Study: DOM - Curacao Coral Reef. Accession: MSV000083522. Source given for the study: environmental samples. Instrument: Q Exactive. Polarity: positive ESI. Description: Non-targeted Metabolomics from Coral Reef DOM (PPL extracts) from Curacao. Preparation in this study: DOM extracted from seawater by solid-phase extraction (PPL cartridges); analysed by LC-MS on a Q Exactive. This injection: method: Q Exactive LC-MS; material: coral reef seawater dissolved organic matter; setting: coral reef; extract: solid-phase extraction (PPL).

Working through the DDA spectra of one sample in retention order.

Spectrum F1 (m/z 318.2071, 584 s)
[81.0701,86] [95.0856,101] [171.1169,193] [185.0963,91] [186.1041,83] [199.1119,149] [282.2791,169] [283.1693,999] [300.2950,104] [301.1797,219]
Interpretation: The ion is C19H28NO3+. (p = 1.00).
Peak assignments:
  81.0701 C6H9+
  95.0856 C7H11+
  171.1169 C13H15+ (C6H13NO3 lost)
  185.0963 C13H13O+ (C6H15NO2 lost)
  199.1119 C14H15O+ (C5H13NO2 lost)
  283.1693 C19H23O2+ (H2O + NH3 lost)
  301.1797 C19H25O3+ (NH3 lost)

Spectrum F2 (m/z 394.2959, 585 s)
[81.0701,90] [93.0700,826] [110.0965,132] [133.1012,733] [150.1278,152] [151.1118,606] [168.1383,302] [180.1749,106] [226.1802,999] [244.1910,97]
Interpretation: The ion is C23H40NO4+. Class: Fatty Acyls. (p = 0.97).
Peak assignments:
  81.0701 C6H9+
  93.0700 C7H9+
  110.0965 C7H12N+
  133.1012 C10H13+
  150.1278 C10H16N+
  151.1118 C10H15O+
  168.1383 C10H18NO+
  180.1749 C12H22N+
  226.1802 C13H24NO2+ (C10H16O2 lost)
  244.1910 C13H26NO3+ (C10H14O lost)

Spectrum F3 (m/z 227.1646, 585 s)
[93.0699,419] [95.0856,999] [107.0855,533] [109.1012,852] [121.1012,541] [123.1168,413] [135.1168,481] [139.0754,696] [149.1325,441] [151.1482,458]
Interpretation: C13H23O3+; most likely C13H22O3 as [M+H]+. No structure assigned. (p = 0.82).
Peak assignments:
  93.0699 C7H9+ (C6H14O3 lost)
  95.0856 C7H11+ (C6H12O3 lost)
  107.0855 C8H11+ (C5H12O3 lost)
  109.1012 C8H13+ (C5H10O3 lost)
  121.1012 C9H13+ (C4H10O3 lost)
  123.1168 C9H15+ (C4H8O3 lost)
  135.1168 C10H15+ (C3H8O3 lost)
  139.0754 C8H11O2+ (C5H12O lost)
  149.1325 C11H17+ (C2H6O3 lost)
  151.1482 C11H19+ (C2H4O3 lost)

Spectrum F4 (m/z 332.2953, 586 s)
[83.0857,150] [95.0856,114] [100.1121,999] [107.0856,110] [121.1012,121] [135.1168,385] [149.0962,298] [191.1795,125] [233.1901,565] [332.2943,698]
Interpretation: C22H38NO+; most likely C22H37NO as [M+H]+. No structure assigned. (p = 0.81).
Peak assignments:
  83.0857 C6H11+
  95.0856 C7H11+
  100.1121 C6H14N+
  107.0856 C8H11+
  121.1012 C9H13+
  135.1168 C10H15+ (C12H23NO lost)
  149.0962 C10H13O+ (C12H25N lost)
  191.1795 C14H23+ (C8H15NO lost)
  233.1901 C16H25O+ (C6H13N lost)
  332.2943 C22H38NO+ precursor

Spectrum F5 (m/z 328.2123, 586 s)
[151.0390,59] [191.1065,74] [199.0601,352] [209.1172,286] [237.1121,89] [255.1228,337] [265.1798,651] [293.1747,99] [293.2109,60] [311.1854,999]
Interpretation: C17H30NO5+; most likely C17H26O5 as [M+NH4]+. No structure assigned. (p = 0.95).
Peak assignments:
  151.0390 C8H7O3+ (C9H23NO2 lost)
  199.0601 C9H11O5+ (C8H19N lost)
  209.1172 C12H17O3+ (C5H13NO2 lost)
  255.1228 C13H19O5+ (C4H11N lost)
  265.1798 C16H25O3+ (CH5NO2 lost)
  293.1747 C17H25O4+ (H2O + NH3 lost)
  311.1854 C17H27O5+ (NH3 lost)

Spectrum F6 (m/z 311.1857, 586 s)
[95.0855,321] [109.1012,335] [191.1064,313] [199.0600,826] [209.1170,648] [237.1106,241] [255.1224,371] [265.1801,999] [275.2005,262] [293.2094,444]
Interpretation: Best ion formula, uncertain: C17H27O5+. (p = 0.83) Co-elutes with F5, which gives this ion as a fragment: possibly formed in the source.
Peak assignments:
  95.0855 C7H11+
  109.1012 C8H13+
  191.1064 C12H15O2+ (C5H12O3 lost)
  199.0600 C9H11O5+ (C8H16 lost)
  209.1170 C12H17O3+ (C5H10O2 lost)
  255.1224 C13H19O5+ (C4H8 lost)
  265.1801 C16H25O3+ (CH2O2 lost)

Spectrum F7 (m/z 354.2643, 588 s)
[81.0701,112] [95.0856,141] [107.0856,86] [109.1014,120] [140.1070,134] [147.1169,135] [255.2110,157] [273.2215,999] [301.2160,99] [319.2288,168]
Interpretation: C20H36NO4+; most likely C20H32O4 as [M+NH4]+. No structure assigned. Class: Prenol lipids. (p = 0.93).
Peak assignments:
  81.0701 C6H9+
  95.0856 C7H11+
  107.0856 C8H11+
  109.1014 C8H13+
  147.1169 C11H15+
  255.2110 C19H27+ (CH9NO4 lost)
  273.2215 C19H29O+ (CH7NO3 lost)
  301.2160 C20H29O2+ (2 H2O + NH3 lost)

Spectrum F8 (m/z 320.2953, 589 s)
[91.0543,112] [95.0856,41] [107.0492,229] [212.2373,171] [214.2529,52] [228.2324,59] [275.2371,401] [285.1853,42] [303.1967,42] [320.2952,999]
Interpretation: The ion is C21H38NO+. (p = 0.94).
Peak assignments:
  91.0543 C7H7+
  95.0856 C7H11+
  107.0492 C7H7O+
  212.2373 C14H30N+ (C7H8O lost)
  214.2529 C14H32N+ (C7H6O lost)
  228.2324 C14H30NO+ (C7H8 lost)
  275.2371 C19H31O+ (C2H7N lost)
  320.2952 C21H38NO+ precursor

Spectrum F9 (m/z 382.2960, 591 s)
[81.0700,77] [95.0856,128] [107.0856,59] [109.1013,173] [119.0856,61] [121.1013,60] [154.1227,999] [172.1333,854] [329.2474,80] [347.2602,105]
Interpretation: The ion is C22H40NO4+. (p = 0.99).
Peak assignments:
  81.0700 C6H9+
  95.0856 C7H11+
  107.0856 C8H11+
  109.1013 C8H13+
  119.0856 C9H11+
  121.1013 C9H13+
  154.1227 C9H16NO+
  172.1333 C9H18NO2+
  329.2474 C22H33O2+ (2 H2O + NH3 lost)

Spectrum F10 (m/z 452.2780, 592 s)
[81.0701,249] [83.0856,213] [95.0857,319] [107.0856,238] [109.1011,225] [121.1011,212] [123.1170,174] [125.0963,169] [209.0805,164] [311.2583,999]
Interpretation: Level 3: LPE 16:1 | C21H42NO7P | [M+H]+.
Peak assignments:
  81.0701 C6H9+
  83.0856 C6H11+
  95.0857 C7H11+
  107.0856 C8H11+
  109.1011 C8H13+
  121.1011 C9H13+
  123.1170 C9H15+
  125.0963 C8H13O+
  209.0805 C11H13O4+
  311.2583 C19H35O3+ (C2H8NO4P lost)

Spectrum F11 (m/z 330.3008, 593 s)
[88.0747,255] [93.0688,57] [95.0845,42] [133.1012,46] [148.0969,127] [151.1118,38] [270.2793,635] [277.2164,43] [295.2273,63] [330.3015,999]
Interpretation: The ion is C19H40NO3+. (p = 0.99).
Peak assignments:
  133.1012 C10H13+ (C9H27NO3 lost)
  148.0969 C6H14NO3+ (C13H26 lost)
  151.1118 C10H15O+ (C9H25NO2 lost)
  270.2793 C17H36NO+ (C2H4O2 lost)
  330.3015 C19H40NO3+ precursor

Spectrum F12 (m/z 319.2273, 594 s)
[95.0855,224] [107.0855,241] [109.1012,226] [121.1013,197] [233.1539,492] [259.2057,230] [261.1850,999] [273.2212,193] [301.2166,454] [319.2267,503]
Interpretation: The ion is C20H31O3+. May be an in-source fragment. (p = 1.00).
Peak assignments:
  95.0855 C7H11+
  107.0855 C8H11+
  109.1012 C8H13+
  121.1013 C9H13+ (C11H18O3 lost)
  233.1539 C15H21O2+ (C5H10O lost)
  259.2057 C18H27O+ (C2H4O2 lost)
  261.1850 C17H25O2+ (C3H6O lost)
  273.2212 C19H29O+ (CH2O2 lost)
  301.2166 C20H29O2+ (H2O lost)
  319.2267 C20H31O3+ precursor

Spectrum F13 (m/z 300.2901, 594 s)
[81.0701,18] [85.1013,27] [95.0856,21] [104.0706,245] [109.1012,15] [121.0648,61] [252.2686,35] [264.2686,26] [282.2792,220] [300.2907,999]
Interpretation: C18H38NO2+; most likely C18H37NO2 as [M+H]+. No structure assigned. (p = 0.73).
Peak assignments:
  81.0701 C6H9+
  85.1013 C6H13+
  95.0856 C7H11+
  104.0706 C4H10NO2+ (C14H28 lost)
  109.1012 C8H13+ (C10H25NO2 lost)
  252.2686 C17H34N+ (CH4O2 lost)
  264.2686 C18H34N+ (2 H2O lost)
  282.2792 C18H36NO+ (H2O lost)
  300.2907 C18H38NO2+ precursor

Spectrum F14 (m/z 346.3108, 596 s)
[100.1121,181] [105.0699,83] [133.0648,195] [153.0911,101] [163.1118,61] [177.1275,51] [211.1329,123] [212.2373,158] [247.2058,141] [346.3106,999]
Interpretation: The ion is C23H40NO+. (p = 0.97).
Peak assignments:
  100.1121 C6H14N+
  105.0699 C8H9+
  133.0648 C9H9O+
  163.1118 C11H15O+ (C12H25N lost)
  177.1275 C12H17O+ (C11H23N lost)
  212.2373 C14H30N+ (C9H10O lost)
  247.2058 C17H27O+ (C6H13N lost)
  346.3106 C23H40NO+ precursor

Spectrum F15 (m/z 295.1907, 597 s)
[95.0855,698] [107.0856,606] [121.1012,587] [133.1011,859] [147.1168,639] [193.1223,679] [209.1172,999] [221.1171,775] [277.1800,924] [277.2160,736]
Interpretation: No confident match or formula.

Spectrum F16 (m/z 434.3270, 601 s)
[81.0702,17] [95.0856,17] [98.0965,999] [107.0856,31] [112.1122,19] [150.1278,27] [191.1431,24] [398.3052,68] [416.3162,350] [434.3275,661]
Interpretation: The ion is C26H44NO4+. Class: Steroids and steroid derivatives. (p = 1.00).
Peak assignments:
  98.0965 C6H12N+
  398.3052 C26H40NO2+ (2 H2O lost)
  416.3162 C26H42NO3+ (H2O lost)
  434.3275 C26H44NO4+ precursor

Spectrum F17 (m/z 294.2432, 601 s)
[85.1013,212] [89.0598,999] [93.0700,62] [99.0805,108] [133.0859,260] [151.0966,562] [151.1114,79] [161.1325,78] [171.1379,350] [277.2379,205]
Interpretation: The ion is C18H32NO2+. (p = 0.91).
Peak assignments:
  85.1013 C6H13+
  93.0700 C7H9+
  99.0805 C6H11O+ (C12H21NO lost)
  151.1114 C10H15O+ (C8H17NO lost)
  161.1325 C12H17+ (C6H15NO2 lost)
  171.1379 C10H19O2+ (C8H13N lost)

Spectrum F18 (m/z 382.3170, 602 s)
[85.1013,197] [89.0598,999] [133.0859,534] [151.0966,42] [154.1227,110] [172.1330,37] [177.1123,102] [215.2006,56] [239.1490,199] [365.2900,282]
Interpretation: C19H44NO6+; most likely C19H40O6 as [M+NH4]+. No structure assigned. Class: Organooxygen compounds. (p = 0.96).
Peak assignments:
  85.1013 C6H13+
  89.0598 C4H9O2+
  133.0859 C6H13O3+
  151.0966 C6H15O4+
  154.1227 C9H16NO+
  177.1123 C8H17O4+
  239.1490 C10H23O6+ (C9H21N lost)
  365.2900 C19H41O6+ (NH3 lost)
Ranked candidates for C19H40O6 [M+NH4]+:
  3,6,9,12,15-Pentaoxatetracosan-1-ol, CCCCCCCCCOCCOCCOCCOCCOCCO (18%)
  none of these (82%)

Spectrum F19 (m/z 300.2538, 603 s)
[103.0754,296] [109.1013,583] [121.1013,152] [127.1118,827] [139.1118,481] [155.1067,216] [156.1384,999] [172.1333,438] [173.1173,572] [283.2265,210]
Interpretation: The ion is C17H34NO3+. (p = 0.99).
Peak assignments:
  103.0754 C5H11O2+ (C12H23NO lost)
  109.1013 C8H13+ (C9H21NO3 lost)
  121.1013 C9H13+ (C8H21NO3 lost)
  127.1118 C8H15O+ (C9H19NO2 lost)
  139.1118 C9H15O+ (C8H19NO2 lost)
  155.1067 C9H15O2+ (C8H19NO lost)
  156.1384 C9H18NO+ (C8H16O2 lost)
  172.1333 C9H18NO2+ (C8H16O lost)
  173.1173 C9H17O3+ (C8H17N lost)
  283.2265 C17H31O3+ (NH3 lost)

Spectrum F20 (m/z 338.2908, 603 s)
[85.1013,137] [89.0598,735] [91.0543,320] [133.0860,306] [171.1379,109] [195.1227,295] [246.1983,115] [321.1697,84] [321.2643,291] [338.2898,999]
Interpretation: C17H40NO5+; most likely C17H36O5 as [M+NH4]+. No structure assigned. Class: Organooxygen compounds. (p = 0.96).
Peak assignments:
  85.1013 C6H13+
  91.0543 C7H7+
  171.1379 C10H19O2+ (C7H21NO3 lost)
  195.1227 C8H19O5+ (C9H21N lost)
  321.2643 C17H37O5+ (NH3 lost)
  338.2898 C17H40NO5+ precursor
Ranked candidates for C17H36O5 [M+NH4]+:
  2-[2-[2-(2-nonoxyethoxy)ethoxy]ethoxy]ethanol, CCCCCCCCCOCCOCCOCCOCCO (41%)
  2-[2-[2-[2-(7-methyloctoxy)ethoxy]ethoxy]ethoxy]ethanol, CC(C)CCCCCCOCCOCCOCCOCCO (3%)
  none of these (56%)

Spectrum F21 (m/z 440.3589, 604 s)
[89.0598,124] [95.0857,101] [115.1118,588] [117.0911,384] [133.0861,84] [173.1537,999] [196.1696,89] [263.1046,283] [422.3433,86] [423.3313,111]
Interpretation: C22H50NO7+; most likely C22H46O7 as [M+NH4]+. No structure assigned. Class: Organooxygen compounds. (p = 0.96).
Peak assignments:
  89.0598 C4H9O2+
  95.0857 C7H11+
  115.1118 C7H15O+
  117.0911 C6H13O2+
  133.0861 C6H13O3+
  173.1537 C10H21O2+
  196.1696 C12H22NO+
  423.3313 C22H47O7+ (NH3 lost)

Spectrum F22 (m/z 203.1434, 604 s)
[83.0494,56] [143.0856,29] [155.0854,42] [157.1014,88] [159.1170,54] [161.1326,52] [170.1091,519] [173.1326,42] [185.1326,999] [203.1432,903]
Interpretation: The ion is C14H19O+. (p = 1.00).
Peak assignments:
  83.0494 C5H7O+ (C9H12 lost)
  155.0854 C12H11+ (C2H8O lost)
  157.1014 C12H13+ (C2H6O lost)
  159.1170 C12H15+ (C2H4O lost)
  161.1326 C12H17+ (C2H2O lost)
  170.1091 C13H14+•
  173.1326 C13H17+ (CH2O lost)
  185.1326 C14H17+ (H2O lost)
  203.1432 C14H19O+ precursor

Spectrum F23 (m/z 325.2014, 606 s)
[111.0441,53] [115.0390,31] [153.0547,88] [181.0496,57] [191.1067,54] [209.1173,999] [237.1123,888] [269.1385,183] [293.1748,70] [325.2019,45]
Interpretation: Best ion formula, uncertain: C18H29O5+. (p = 0.84).
Peak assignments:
  111.0441 C6H7O2+
  153.0547 C8H9O3+ (C10H20O2 lost)
  181.0496 C9H9O4+ (C9H20O lost)
  191.1067 C12H15O2+ (C6H14O3 lost)
  209.1173 C12H17O3+ (C6H12O2 lost)
  237.1123 C13H17O4+ (C5H12O lost)
  269.1385 C14H21O5+ (C4H8 lost)
  293.1748 C17H25O4+ (CH4O lost)
  325.2019 C18H29O5+ precursor

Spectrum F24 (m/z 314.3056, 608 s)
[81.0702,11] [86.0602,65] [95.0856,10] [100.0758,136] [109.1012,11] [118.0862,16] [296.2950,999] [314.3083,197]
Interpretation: C19H40NO2+; most likely C19H39NO2 as [M+H]+. No structure assigned. (p = 0.90).
Peak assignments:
  86.0602 C4H8NO+
  100.0758 C5H10NO+
  296.2950 C19H38NO+ (H2O lost)
  314.3083 C19H40NO2+ precursor

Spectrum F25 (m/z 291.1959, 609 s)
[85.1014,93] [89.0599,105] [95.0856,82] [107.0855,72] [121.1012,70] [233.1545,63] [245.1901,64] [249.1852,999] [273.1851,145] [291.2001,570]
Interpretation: Unknown.

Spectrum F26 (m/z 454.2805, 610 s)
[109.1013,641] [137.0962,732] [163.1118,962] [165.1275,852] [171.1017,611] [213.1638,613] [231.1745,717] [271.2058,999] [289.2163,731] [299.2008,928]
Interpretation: C24H40NO7+; most likely C24H36O7 as [M+NH4]+. No structure assigned. (p = 0.99).
Peak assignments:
  109.1013 C8H13+
  137.0962 C9H13O+
  163.1118 C11H15O+
  165.1275 C11H17O+
  171.1017 C9H15O3+
  213.1638 C16H21+
  231.1745 C16H23O+
  271.2058 C19H27O+ (C5H13NO6 lost)
  289.2163 C19H29O2+ (C5H11NO5 lost)

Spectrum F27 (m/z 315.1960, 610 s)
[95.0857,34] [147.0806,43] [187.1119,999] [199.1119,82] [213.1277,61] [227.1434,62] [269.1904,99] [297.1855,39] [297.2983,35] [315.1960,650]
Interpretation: [M+H]+ of C20H26O3. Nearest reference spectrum 1,4a-dimethyl-9-oxo-7-propan-2-yl-3,4,10,10a-tetrahydro-2H-phenanthrene-1-carboxylic acid, CC(C)c1ccc2c(c1)C(=O)CC1C(C)(C(=O)O)CCCC21C; the fit is partial, so an isomer is as likely. Belongs to Lipids and lipid-like molecules / Prenol lipids.
Peak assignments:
  147.0806 C10H11O+ (C10H16O2 lost)
  187.1119 C13H15O+ (C7H12O2 lost)
  199.1119 C14H15O+ (C6H12O2 lost)
  213.1277 C15H17O+ (C5H10O2 lost)
  227.1434 C16H19O+ (C4H8O2 lost)
  269.1904 C19H25O+ (CH2O2 lost)
  315.1960 C20H27O3+ precursor

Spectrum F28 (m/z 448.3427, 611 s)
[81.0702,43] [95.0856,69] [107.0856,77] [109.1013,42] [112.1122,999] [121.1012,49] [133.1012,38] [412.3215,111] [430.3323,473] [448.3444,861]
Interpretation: The ion is C27H46NO4+. Class: Steroids and steroid derivatives. (p = 1.00).
Peak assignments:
  81.0702 C6H9+
  95.0856 C7H11+
  107.0856 C8H11+
  109.1013 C8H13+
  112.1122 C7H14N+
  121.1012 C9H13+
  412.3215 C27H42NO2+ (2 H2O lost)
  430.3323 C27H44NO3+ (H2O lost)
  448.3444 C27H46NO4+ precursor

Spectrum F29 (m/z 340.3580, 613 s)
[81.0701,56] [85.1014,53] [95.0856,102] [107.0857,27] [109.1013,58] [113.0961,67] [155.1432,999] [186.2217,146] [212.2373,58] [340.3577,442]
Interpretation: The ion is C22H46NO+. (p = 1.00).
Peak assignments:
  81.0701 C6H9+
  85.1014 C6H13+
  95.0856 C7H11+
  109.1013 C8H13+
  113.0961 C7H13O+
  155.1432 C10H19O+ (C12H27N lost)
  186.2217 C12H28N+ (C10H18O lost)
  212.2373 C14H30N+ (C8H16O lost)
  340.3577 C22H46NO+ precursor

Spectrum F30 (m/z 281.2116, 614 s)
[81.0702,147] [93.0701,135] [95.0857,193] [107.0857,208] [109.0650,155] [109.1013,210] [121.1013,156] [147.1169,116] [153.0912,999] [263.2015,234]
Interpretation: The ion is C17H29O3+. (p = 0.99).
Peak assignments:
  81.0702 C6H9+
  93.0701 C7H9+ (C10H20O3 lost)
  95.0857 C7H11+ (C10H18O3 lost)
  107.0857 C8H11+ (C9H18O3 lost)
  109.0650 C7H9O+ (C10H20O2 lost)
  109.1013 C8H13+ (C9H16O3 lost)
  121.1013 C9H13+ (C8H16O3 lost)
  147.1169 C11H15+ (C6H14O3 lost)
  153.0912 C9H13O2+ (C8H16O lost)
  263.2015 C17H27O2+ (H2O lost)

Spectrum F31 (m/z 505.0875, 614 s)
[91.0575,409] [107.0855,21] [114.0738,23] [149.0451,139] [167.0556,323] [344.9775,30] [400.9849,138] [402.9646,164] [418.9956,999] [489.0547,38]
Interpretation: Unknown.

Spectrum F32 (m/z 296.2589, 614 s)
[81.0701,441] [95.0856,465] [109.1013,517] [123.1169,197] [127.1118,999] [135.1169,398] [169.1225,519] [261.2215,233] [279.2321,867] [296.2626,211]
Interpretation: The ion is C18H34NO2+. (p = 0.98).
Peak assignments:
  81.0701 C6H9+
  95.0856 C7H11+
  109.1013 C8H13+ (C10H21NO2 lost)
  123.1169 C9H15+ (C9H19NO2 lost)
  127.1118 C8H15O+ (C10H19NO lost)
  135.1169 C10H15+ (C8H19NO2 lost)
  169.1225 C10H17O2+ (C8H17N lost)
  261.2215 C18H29O+ (H2O + NH3 lost)
  279.2321 C18H31O2+ (NH3 lost)

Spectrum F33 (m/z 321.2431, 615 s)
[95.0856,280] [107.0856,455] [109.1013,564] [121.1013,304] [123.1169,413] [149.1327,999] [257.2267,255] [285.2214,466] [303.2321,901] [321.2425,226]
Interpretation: The ion is C20H33O3+. Class: Prenol lipids. (p = 1.00).
Peak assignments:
  95.0856 C7H11+
  107.0856 C8H11+
  109.1013 C8H13+
  121.1013 C9H13+
  123.1169 C9H15+ (C11H18O3 lost)
  149.1327 C11H17+ (C9H16O3 lost)
  257.2267 C19H29+ (CH2O2 + H2O lost)
  285.2214 C20H29O+ (2 H2O lost)
  303.2321 C20H31O2+ (H2O lost)
  321.2425 C20H33O3+ precursor

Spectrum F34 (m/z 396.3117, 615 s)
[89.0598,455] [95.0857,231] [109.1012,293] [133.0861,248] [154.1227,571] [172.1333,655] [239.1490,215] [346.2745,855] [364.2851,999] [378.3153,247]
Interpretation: The ion is C23H42NO4+. (p = 0.99).
Peak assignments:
  95.0857 C7H11+
  109.1012 C8H13+
  154.1227 C9H16NO+
  172.1333 C9H18NO2+
  346.2745 C22H36NO2+ (CH6O2 lost)
  364.2851 C22H38NO3+ (CH4O lost)

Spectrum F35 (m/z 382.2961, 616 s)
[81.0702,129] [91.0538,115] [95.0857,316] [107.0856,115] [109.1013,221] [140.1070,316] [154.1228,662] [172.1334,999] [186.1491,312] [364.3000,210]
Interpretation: The ion is C22H40NO4+. (p = 0.99).
Peak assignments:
  81.0702 C6H9+
  91.0538 C7H7+
  95.0857 C7H11+
  107.0856 C8H11+
  109.1013 C8H13+
  140.1070 C8H14NO+
  154.1228 C9H16NO+
  172.1334 C9H18NO2+
  186.1491 C10H20NO2+ (C12H20O2 lost)

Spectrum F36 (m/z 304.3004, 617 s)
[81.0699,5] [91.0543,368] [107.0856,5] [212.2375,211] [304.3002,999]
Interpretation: Benzododecinium, CCCCCCCCCCCC[N+](C)(C)Cc1ccccc1 or a close isomer (C21H38N, [M]+). Class: Benzene and substituted derivatives. (p = 0.97).
Peak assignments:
  91.0543 C7H7+
  212.2375 C14H30N+ (C7H8 lost)
  304.3002 C21H38N+ precursor
Ranked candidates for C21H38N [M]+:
  Benzododecinium, CCCCCCCCCCCC[N+](C)(C)Cc1ccccc1 (97%)
  none of these (3%)

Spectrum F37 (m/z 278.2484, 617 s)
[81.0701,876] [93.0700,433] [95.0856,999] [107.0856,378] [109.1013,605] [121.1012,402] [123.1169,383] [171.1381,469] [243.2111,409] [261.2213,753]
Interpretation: The ion is C18H32NO+. (p = 0.96).
Peak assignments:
  81.0701 C6H9+ (C12H23NO lost)
  93.0700 C7H9+ (C11H23NO lost)
  95.0856 C7H11+ (C11H21NO lost)
  107.0856 C8H11+ (C10H21NO lost)
  109.1013 C8H13+ (C10H19NO lost)
  121.1012 C9H13+ (C9H19NO lost)
  123.1169 C9H15+ (C9H17NO lost)
  243.2111 C18H27+ (H2O + NH3 lost)
  261.2213 C18H29O+ (NH3 lost)

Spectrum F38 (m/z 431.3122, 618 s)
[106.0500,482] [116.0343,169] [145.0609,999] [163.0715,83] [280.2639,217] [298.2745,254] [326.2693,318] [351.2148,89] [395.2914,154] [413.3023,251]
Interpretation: C22H43N2O6+; most likely C22H42N2O6 as [M+H]+. No structure assigned. Class: Carboxylic acids and derivatives. (p = 0.99).
Peak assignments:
  106.0500 C3H8NO3+
  116.0343 C4H6NO3+
  145.0609 C5H9N2O3+
  163.0715 C5H11N2O4+
  280.2639 C18H34NO+ (C4H9NO5 lost)
  298.2745 C18H36NO2+ (C4H7NO4 lost)
  326.2693 C19H36NO3+ (C3H7NO3 lost)
  395.2914 C22H39N2O4+ (2 H2O lost)
  413.3023 C22H41N2O5+ (H2O lost)
